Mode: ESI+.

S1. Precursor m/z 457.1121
81.034 [59] = C5H5O+
117.055 [88] = C5H9O3+
243.088 [462] = C12H11N4O2+
341.125 [136]
359.136 [586] = C17H19N4O5+ loss of H3PO4
396.096 [118] = C16H19N3O7P+ loss of CH3NO2
414.106 [118] = C16H21N3O8P+ loss of HNCO
421.090 [87]
439.102 [999] = C17H20N4O8P+ loss of H2O
457.112 [460] = C17H22N4O9P+ precursor
ID: Tentative: flavin mononucleotide (C17H21N4O9P, [M+H]+), Cc1cc2nc3c(=O)[nH]c(=O)nc-3n(CC(O)C(O)C(O)COP(=O)(O)O)c2cc1C, or a close isomer. (Nucleosides, nucleotides, and analogues > Flavin nucleotides). tR 11.2 min.

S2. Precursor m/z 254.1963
59.049 [270] = C3H7O+
103.076 [999] = C5H11O2+
117.091 [32]
121.086 [53]
161.118 [182] = C8H17O3+ loss of C3H11NO2
194.118 [28]
219.102 [251]
236.128 [57]
237.170 [343] = C11H25O5+ loss of NH3
254.196 [24] = C11H28NO5+ precursor
ID: Likely formula C11H24O5 ([M+NH4]+, ion C11H28NO5+). Class: Organooxygen compounds. Estimated probability 0.98. tR 11.4 min.
Structure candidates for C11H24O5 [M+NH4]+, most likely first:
  1-[1-[2-(2-methoxyethoxy)ethoxy]propan-2-yloxy]propan-2-ol, COCCOCCOCC(C)OCC(C)O, p=9%
  COCCOCCCOCCOCCOC (in silico), p=6%
  COCCOCCOCC(C)OCCOC (in silico), p=3%
  not listed, p=82%

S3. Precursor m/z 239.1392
105.070 [71] = C8H9+
107.086 [48] = C8H11+
119.086 [172] = C9H11+
123.081 [48] = C8H11O+
153.091 [142] = C9H13O2+ loss of C3H6N2O
179.107 [66] = C11H15O2+ loss of CH4N2O
193.134 [193] = C11H17N2O+ loss of CH2O2
221.129 [999] = C12H17N2O2+ loss of H2O
221.154 [45]
239.140 [282] = C12H19N2O3+ precursor
ID: Likely formula C12H18N2O3 ([M+H]+, ion C12H19N2O3+). Estimated probability 0.92. tR 11.4 min.

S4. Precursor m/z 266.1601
121.101 [245]
167.107 [882] = C10H15O2+ loss of CH9NO4
175.097 [299] = C8H15O4+ loss of C3H9NO2
185.117 [649] = C10H17O3+ loss of CH7NO3
195.102 [402] = C11H15O3+ loss of H9NO3
203.128 [210] = C10H19O4+ loss of CH5NO2
213.112 [765] = C11H17O4+ loss of 2 H2O + NH3
218.054 [175]
231.123 [999] = C11H19O5+ loss of H2O + NH3
248.164 [561]
ID: Likely formula C11H20O6 ([M+NH4]+, ion C11H24NO6+). Estimated probability 0.95. tR 11.5 min.
Structure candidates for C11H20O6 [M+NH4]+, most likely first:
  2,3-dihydroxyundecanedioic acid, O=C(O)CCCCCCCC(O)C(O)C(=O)O, p=23%
  not listed, p=77%

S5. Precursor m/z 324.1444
192.066 [235] = C10H10NO3+
210.077 [164] = C10H12NO4+
246.076 [98] = C13H12NO4+ loss of C3H10O2
260.128 [80] = C15H18NO3+ loss of CH2O2 + H2O
274.072 [26]
278.140 [72] = C15H20NO4+ loss of CH2O2
288.123 [394] = C16H18NO4+ loss of 2 H2O
306.134 [999] = C16H20NO5+ loss of H2O
306.206 [106]
324.145 [408] = C16H22NO6+ precursor
ID: Composition C16H22NO6+; not identified further. Estimated probability 1.00. tR 11.5 min.

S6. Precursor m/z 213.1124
69.070 [176]
107.086 [188]
121.101 [397]
135.081 [178] = C9H11O+ loss of C2H6O3
149.096 [999] = C10H13O+ loss of CH2O2 + H2O
153.091 [172] = C9H13O2+ loss of C2H4O2
167.107 [313] = C10H15O2+ loss of CH2O2
177.091 [441] = C11H13O2+ loss of 2 H2O
195.102 [686] = C11H15O3+ loss of H2O
213.112 [329] = C11H17O4+ precursor
ID: Level 3: related to the [M+H]+ ion of Hydroxyphenyllactic acid, O=C(O)C(O)Cc1ccc(O)cc1, with +C2H6 (+30.0470 Da). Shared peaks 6, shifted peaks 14. That gives C11H16O4 ([M+H]+). The scaffold is a hypothesis. tR 11.6 min.

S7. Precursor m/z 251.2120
59.049 [151] = C3H7O+
98.984 [80]
139.039 [62]
204.175 [137] = C14H22N+ loss of CH5NO
206.190 [89] = C14H24N+ loss of CH3NO
208.170 [119] = C13H22NO+ loss of C2H5N
222.186 [537] = C14H24NO+ loss of CH3N
233.093 [67]
234.186 [824] = C15H24NO+ loss of NH3
251.212 [999] = C15H27N2O+ precursor
ID: Composition C15H27N2O+; not identified further. Estimated probability 0.95. tR 11.7 min.

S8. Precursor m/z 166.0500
67.054 [148] = C5H7+ loss of C3HNO3
73.065 [29]
87.044 [14]
95.049 [132] = C6H7O+ loss of C2HNO2
110.060 [18]
120.081 [19]
138.055 [999] = C7H8NO2+ loss of CO
142.978 [42]
160.989 [13]
166.050 [110] = C8H8NO3+ precursor
ID: Composition C8H8NO3+; not identified further. Estimated probability 0.99. tR 11.7 min.

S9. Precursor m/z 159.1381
57.034 [295] = C3H5O+
81.070 [294] = C6H9+ loss of C3H10O2
89.060 [231]
95.086 [999] = C7H11+ loss of C2H8O2
99.081 [152] = C6H11O+ loss of C3H8O
113.096 [435] = C7H13O+ loss of C2H6O
117.055 [159]
123.081 [189]
131.086 [213]
141.091 [413]
ID: Likely formula C9H18O2 ([M+H]+, ion C9H19O2+). Estimated probability 0.98. tR 11.7 min.
Structure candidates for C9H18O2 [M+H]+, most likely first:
  7-methyloctanoic acid, CC(C)CCCCCC(=O)O, p=3%
  Perlargonic acid, CCCCCCCCC(=O)O, p=3%
  6-methyloctanoic acid, CCC(C)CCCCC(=O)O, p=3%
  4-Methyl-octanoic Acid, CCCCC(C)CCC(=O)O, p=3%
  not listed, p=88%

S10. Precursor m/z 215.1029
71.049 [30]
95.086 [34]
97.065 [35]
109.101 [104] = C8H13+
123.081 [83] = C8H11O+ loss of CH4N2O3
127.112 [395] = C8H15O+ loss of CN2O3
137.060 [27]
138.055 [271] = C7H8NO2+ loss of C2H7NO2
166.050 [999] = C8H8NO3+ loss of CH7NO
198.076 [55] = C9H12NO4+ loss of NH3
ID: Likely formula C9H11NO4 ([M+NH4]+, ion C9H15N2O4+). Estimated probability 0.98. tR 11.7 min.

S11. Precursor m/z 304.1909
111.117 [284] = C8H15+
145.101 [130] = C11H13+
160.076 [104] = C10H10NO+
173.117 [203] = C9H17O3+
199.170 [95] = C12H23O2+
217.842 [140]
246.036 [116]
258.186 [103] = C17H24NO+ loss of CH2O2
268.170 [137] = C18H22NO+ loss of 2 H2O
286.180 [999] = C18H24NO2+ loss of H2O
ID: Composition C18H26NO3+; not identified further. Estimated probability 0.98. tR 11.7 min.

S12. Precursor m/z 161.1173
55.055 [425] = C4H7+
79.054 [199] = C6H7+ loss of C2H10O3
83.086 [365] = C6H11+ loss of C2H6O3
87.044 [165] = C4H7O2+ loss of C4H10O
97.101 [999] = C7H13+ loss of CH2O2 + H2O
101.060 [282] = C5H9O2+ loss of C3H8O
107.086 [343] = C8H11+ loss of 3 H2O
125.096 [618] = C8H13O+ loss of 2 H2O
129.055 [163]
133.065 [244]
ID: Likely formula C8H16O3 ([M+H]+, ion C8H17O3+). Estimated probability 0.98. tR 11.8 min.
Structure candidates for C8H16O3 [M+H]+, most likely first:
  8-Hydroxyoctanoic acid, O=C(O)CCCCCCCO, p=32%
  7-Hydroxyoctanoic acid, CC(O)CCCCCC(=O)O, p=6%
  3-Hydroxyoctanoic acid, CCCCCC(O)CC(=O)O, p=5%
  not listed, p=57%

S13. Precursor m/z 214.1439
107.086 [24]
133.101 [27]
135.117 [106] = C10H15+ loss of CH5NO3
161.096 [40] = C11H13O+ loss of 2 H2O + NH3
179.107 [246] = C11H15O2+ loss of H2O + NH3
197.118 [999] = C11H17O3+ loss of NH3
ID: Composition C11H20NO3+; not identified further. Estimated probability 1.00. tR 11.9 min.

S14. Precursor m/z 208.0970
59.049 [18]
120.011 [19]
120.081 [999] = C8H10N+ phenylalanine immonium
149.060 [25] = C9H9O2+ from *C(Cc1ccccc1)C(=O)O
162.092 [230] = C10H12NO+ loss of CH2O2
166.087 [419] = C9H12NO2+ loss of C2H2O
167.105 [25]
184.989 [20]
190.086 [21]
208.097 [54] = C11H14NO3+ precursor
ID: [M+H]+ of N-acetylphenylalanine (C11H13NO3); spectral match. CC(=O)NC(Cc1ccccc1)C(=O)O Regioisomers cannot be ruled out by MS2. Class: Organic acids and derivatives / Carboxylic acids and derivatives. tR 11.9 min.

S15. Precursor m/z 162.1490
57.070 [29]
67.054 [32]
69.070 [33]
81.070 [14]
98.105 [15]
109.101 [999] = C8H13+ loss of 2 H2O + NH3
120.081 [56]
127.075 [18]
127.112 [265] = C8H15O+ loss of H2O + NH3
145.122 [117] = C8H17O2+ loss of NH3
ID: Likely formula C8H16O2 ([M+NH4]+, ion C8H20NO2+). Estimated probability 0.96. tR 11.9 min.

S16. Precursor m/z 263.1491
83.086 [116] = C6H11+
97.101 [333] = C7H13+
107.086 [117] = C8H11+
125.096 [589] = C8H13O+
143.107 [62] = C8H15O2+
171.102 [73] = C9H15O3+ loss of C3H8O3
189.112 [823] = C9H17O4+ loss of C3H6O2
215.850 [122]
227.128 [999] = C12H19O4+ loss of 2 H2O
245.139 [676] = C12H21O5+ loss of H2O
ID: [M+H]+ of C12H22O6. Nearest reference: MG 9:1;O2; the fit is partial. Class: monoacylglycerol. tR 12.0 min.

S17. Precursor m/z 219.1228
95.086 [39]
101.060 [44] = C5H9O2+
105.070 [52] = C8H9+
123.081 [317] = C8H11O+ loss of C2H8O4
133.065 [50] = C9H9O+ loss of CH10O4
151.076 [999] = C9H11O2+ loss of CH8O3
156.110 [35]
169.086 [34]
183.102 [106] = C10H15O3+ loss of 2 H2O
187.097 [29]
ID: Likely formula C10H18O5 ([M+H]+, ion C10H19O5+). Estimated probability 0.98. tR 12.0 min.

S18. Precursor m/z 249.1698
59.049 [879] = C3H7O+
75.044 [140] = C3H7O2+
93.070 [95] = C7H9+
97.065 [159] = C6H9O+
115.076 [999] = C6H11O2+
117.091 [148] = C6H13O2+
137.060 [168]
149.096 [101] = C10H13O+
161.096 [219] = C11H13O+ loss of CH12O4
249.168 [91] = C12H25O5+ precursor
ID: Likely formula C12H24O5 ([M+H]+, ion C12H25O5+). Class: Organooxygen compounds. Estimated probability 0.96. tR 12.0 min.
Structure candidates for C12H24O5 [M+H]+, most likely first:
  2-[2-[2-(oxiran-2-ylmethoxy)propoxy]propoxy]propan-1-ol, CC(CO)OCC(C)OCC(C)OCC1CO1, p=8%
  CC(O)COC(C)COC(C)COCC1CO1, p=7%
  not listed, p=85%

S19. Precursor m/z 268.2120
57.034 [110] = C3H5O+
59.049 [874] = C3H7O+
117.091 [702] = C6H13O2+
133.101 [59] = C10H13+
135.102 [65] = C6H15O3+
175.133 [209] = C9H19O3+ loss of C3H11NO2
199.985 [55]
217.208 [195]
251.186 [999] = C12H27O5+ loss of NH3
268.210 [83] = C12H30NO5+ precursor
ID: Likely formula C12H26O5 ([M+NH4]+, ion C12H30NO5+). Class: Organooxygen compounds. Estimated probability 0.95. tR 12.0 min.
Structure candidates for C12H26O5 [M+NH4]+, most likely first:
  3-[3-[3-(3-hydroxypropoxy)propoxy]propoxy]propan-1-ol, OCCCOCCCOCCCOCCCO, p=48%
  Tetrapropylene glycol, CC(O)COC(C)COC(C)COC(C)CO, p=23%
  not listed, p=29%

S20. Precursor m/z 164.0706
89.060 [32]
90.063 [38]
91.054 [37] = C7H7+ loss of C2H3NO2
93.070 [108] = C7H9+ loss of C2HNO2
95.049 [24] = C6H7O+ loss of C3H3NO
108.081 [173] = C7H10N+ loss of C2O2
119.049 [20] = C8H7O+ loss of CH3NO
121.065 [24] = C8H9O+ loss of HNCO
136.076 [187] = C8H10NO+ loss of CO
164.071 [999] = C9H10NO2+ precursor
ID: Composition C9H10NO2+; not identified further. Estimated probability 1.00. tR 12.1 min.

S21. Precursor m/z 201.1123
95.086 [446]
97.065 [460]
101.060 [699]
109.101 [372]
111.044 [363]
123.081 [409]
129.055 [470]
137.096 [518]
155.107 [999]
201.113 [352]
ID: Unknown. tR 12.1 min.

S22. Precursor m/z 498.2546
104.117 [35]
121.101 [55]
163.113 [55] = C11H15O+
181.122 [66] = C11H17O2+
192.939 [33]
227.128 [105] = C12H19O4+
245.139 [443] = C12H21O5+
283.155 [42]
301.165 [999] = C15H25O6+
319.176 [75] = C15H27O7+
ID: Likely formula C21H36O12 ([M+NH4]+, ion C21H40NO12+). Estimated probability 0.98. tR 12.1 min.

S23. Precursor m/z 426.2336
83.049 [54] = C5H7O+
109.101 [127] = C8H13+
111.044 [49] = C6H7O2+
129.055 [88] = C6H9O3+
155.107 [132] = C9H15O2+
173.117 [999] = C9H17O3+
229.144 [321] = C12H21O4+
247.154 [59] = C12H23O5+
299.149 [520] = C15H23O6+
317.160 [193] = C15H25O7+
ID: Likely formula C18H32O10 ([M+NH4]+, ion C18H36NO10+). Estimated probability 0.94. tR 12.2 min.

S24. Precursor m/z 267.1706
70.065 [111] = C4H8N+
133.101 [120] = C10H13+
152.107 [152] = C9H14NO+
203.154 [839] = C13H19N2+ loss of CH2O2 + H2O
205.170 [112] = C13H21N2+ loss of CH2O3
218.180 [90]
221.165 [756] = C13H21N2O+ loss of CH2O2
231.138 [115]
249.148 [90]
267.170 [999] = C14H23N2O3+ precursor
ID: Composition C14H23N2O3+; not identified further. Estimated probability 0.99. tR 12.3 min.

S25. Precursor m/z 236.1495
67.054 [18]
109.101 [119] = C8H13+
137.096 [15]
155.107 [153] = C9H15O2+ loss of CH7NO3
159.065 [94] = C7H11O4+ loss of C3H11NO
173.118 [999] = C9H17O3+ loss of CH5NO2
183.102 [26]
201.112 [128] = C10H17O4+ loss of H2O + NH3
204.139 [17]
219.123 [22]
ID: Composition C10H22NO5+; not identified further. Estimated probability 1.00. tR 12.3 min.

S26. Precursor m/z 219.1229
67.054 [82] = C5H7+
101.060 [40] = C5H9O2+
109.101 [359] = C8H13+
119.086 [40] = C9H11+
137.096 [31]
149.096 [22]
155.107 [151] = C9H15O2+ loss of CH2O2 + H2O
173.097 [22]
173.118 [999] = C9H17O3+ loss of CH2O2
203.143 [23]
ID: Likely formula C10H18O5 ([M+H]+, ion C10H19O5+). Estimated probability 0.97. tR 12.3 min.
Structure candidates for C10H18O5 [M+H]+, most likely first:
  2-Hydroxydecanedioic acid, O=C(O)CCCCCCCC(O)C(=O)O, p=44%
  not listed, p=56%

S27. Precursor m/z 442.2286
83.086 [63] = C6H11+
111.081 [83] = C7H11O+
139.076 [57] = C8H11O2+
157.086 [97] = C8H13O3+
175.097 [102] = C8H15O4+
189.112 [345] = C9H17O4+
213.112 [109] = C11H17O4+
231.123 [65] = C11H19O5+
245.139 [999] = C12H21O5+
263.149 [63] = C12H23O6+
ID: Likely formula C18H32O11 ([M+NH4]+, ion C18H36NO11+). Estimated probability 0.99. tR 12.5 min.

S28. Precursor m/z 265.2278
166.123 [30] = C10H16NO+ loss of C6H13N
191.131 [24]
215.848 [28]
218.191 [138] = C15H24N+ loss of CH5NO
219.174 [24]
220.207 [85] = C15H26N+ loss of CH3NO
222.186 [125] = C14H24NO+ loss of C2H5N
236.201 [502] = C15H26NO+ loss of CH3N
248.201 [745] = C16H26NO+ loss of NH3
265.228 [999] = C16H29N2O+ precursor
ID: Composition C16H29N2O+; not identified further. Estimated probability 0.94. tR 12.6 min.

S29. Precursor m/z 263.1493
83.086 [606] = C6H11+
111.081 [486] = C7H11O+
139.039 [153] = C7H7O3+
139.076 [315] = C8H11O2+
143.107 [130] = C8H15O2+
157.086 [427] = C8H13O3+
175.097 [303] = C8H15O4+ loss of C4H8O2
189.112 [999] = C9H17O4+ loss of C3H6O2
213.112 [316] = C11H17O4+ loss of CH6O2
245.139 [820] = C12H21O5+ loss of H2O
ID: Likely formula C12H22O6 ([M+H]+, ion C12H23O6+). Estimated probability 0.98. tR 12.6 min.

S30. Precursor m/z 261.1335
133.102 [319] = C10H13+
143.107 [171] = C8H15O2+
161.096 [386] = C11H13O+
179.107 [440] = C11H15O2+ loss of CH6O4
181.029 [133]
189.091 [216] = C12H13O2+ loss of H8O4
197.117 [359] = C11H17O3+ loss of CH2O2 + H2O
207.102 [145] = C12H15O3+ loss of 3 H2O
225.112 [171] = C12H17O4+ loss of 2 H2O
243.123 [999] = C12H19O5+ loss of H2O
ID: Likely formula C12H20O6 ([M+H]+, ion C12H21O6+). Estimated probability 0.95. tR 12.7 min.

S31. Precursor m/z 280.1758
97.101 [134] = C7H13+
125.096 [343] = C8H13O+
149.024 [228]
150.027 [241]
171.102 [77] = C9H15O3+
189.112 [547] = C9H17O4+ loss of C3H9NO2
209.117 [70] = C12H17O3+ loss of H9NO3
227.128 [999] = C12H19O4+ loss of 2 H2O + NH3
245.139 [886] = C12H21O5+ loss of H2O + NH3
262.180 [63]
ID: Likely formula C12H22O6 ([M+NH4]+, ion C12H26NO6+). Estimated probability 0.95. tR 12.7 min.

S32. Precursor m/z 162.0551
91.054 [28]
108.089 [25]
118.065 [999] = C8H8N+ loss of CO2
127.075 [44]
134.060 [35]
134.068 [36]
139.018 [58]
144.024 [26]
144.045 [142] = C9H6NO+ loss of H2O
162.055 [938] = C9H8NO2+ precursor
ID: Composition C9H8NO2+; not identified further. Another ion of the same compound would help confirm this. Estimated probability 0.92. tR 12.8 min.

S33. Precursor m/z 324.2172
107.086 [22]
116.070 [20]
165.091 [26]
212.119 [30]
288.123 [32]
288.196 [196] = C18H26NO2+ loss of 2 H2O
289.165 [33]
306.133 [47]
306.207 [999] = C18H28NO3+ loss of H2O
324.217 [291] = C18H30NO4+ precursor
ID: Likely formula C18H29NO4 ([M+H]+, ion C18H30NO4+). Estimated probability 0.94. tR 12.8 min.
Structure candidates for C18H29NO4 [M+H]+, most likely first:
  CCCCCC(O)C=CCN(C)CC(O)c1ccc(O)c(O)c1, p=12%
  not listed, p=88%

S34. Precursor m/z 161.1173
55.055 [188] = C4H7+
69.070 [170] = C5H9+ loss of C3H8O3
83.086 [999] = C6H11+ loss of C2H6O3
87.044 [78] = C4H7O2+ loss of C4H10O
101.060 [128] = C5H9O2+ loss of C3H8O
111.081 [381] = C7H11O+ loss of CH6O2
129.055 [97]
129.091 [207] = C7H13O2+ loss of CH4O
133.065 [115]
143.107 [86] = C8H15O2+ loss of H2O
ID: Composition C8H17O3+; not identified further. Estimated probability 1.00. tR 12.8 min.

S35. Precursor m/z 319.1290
228.090 [50]
241.098 [68] = C14H13N2O2+ loss of C2H6O3
245.092 [47] = C13H13N2O3+ loss of C3H6O2
255.113 [110] = C15H15N2O2+ loss of CH2O2 + H2O
256.097 [40] = C15H14NO3+ loss of CH5NO2
259.108 [93] = C14H15N2O3+ loss of C2H4O2
273.124 [307] = C15H17N2O3+ loss of CH2O2
283.108 [166] = C16H15N2O3+ loss of 2 H2O
301.119 [999] = C16H17N2O4+ loss of H2O
319.129 [469] = C16H19N2O5+ precursor
ID: Likely formula C16H18N2O5 ([M+H]+, ion C16H19N2O5+). Estimated probability 0.89. tR 12.8 min.

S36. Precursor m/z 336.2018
121.101 [163]
139.112 [113] = C9H15O+
163.112 [182] = C11H15O+
185.117 [79] = C10H17O3+
227.128 [187] = C12H19O4+
245.139 [711] = C12H21O5+ loss of C3H9NO2
283.155 [114] = C15H23O5+ loss of 2 H2O + NH3
286.181 [128]
301.165 [999] = C15H25O6+ loss of H2O + NH3
318.207 [355]
ID: Likely formula C15H26O7 ([M+NH4]+, ion C15H30NO7+). Estimated probability 0.94. tR 12.9 min.

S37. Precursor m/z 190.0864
91.054 [14]
95.049 [15] = C6H7O+ loss of C5H5NO
109.101 [15]
121.065 [223] = C8H9O+ loss of C3H3NO
134.097 [48] = C9H12N+ loss of C2O2
145.065 [16] = C10H9O+ loss of CH3NO
147.068 [60] = C9H9NO+•
162.092 [370] = C10H12NO+ loss of CO
175.063 [26]
190.087 [999] = C11H12NO2+ precursor
ID: Composition C11H12NO2+; not identified further. Estimated probability 1.00. tR 12.9 min.

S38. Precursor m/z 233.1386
91.054 [106] = C7H7+
107.086 [127] = C8H11+
109.101 [259] = C8H13+
133.101 [999] = C10H13+
151.112 [926] = C10H15O+ loss of CH6O4
161.096 [211] = C11H13O+ loss of H8O4
169.123 [282] = C10H17O2+ loss of CH2O2 + H2O
179.107 [453] = C11H15O2+ loss of 3 H2O
197.117 [232] = C11H17O3+ loss of 2 H2O
215.128 [958] = C11H19O4+ loss of H2O
ID: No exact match. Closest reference: Hydroxysebacic acid, O=C(O)CCCCCCC(O)CC(=O)O ([M+H]+ 219.1227), shifted by +14.0157 (+CH2). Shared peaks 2, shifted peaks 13. Ion C11H21O5+, neutral C11H20O5. Suggests one more CH2 (methylated form or homolog). The formula is firmer than the structure. tR 12.9 min.

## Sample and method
Source given for the study: environmental samples
Extract: PPL solid-phase extraction
Method: laboratory 24
Material: algae extract
Dataset: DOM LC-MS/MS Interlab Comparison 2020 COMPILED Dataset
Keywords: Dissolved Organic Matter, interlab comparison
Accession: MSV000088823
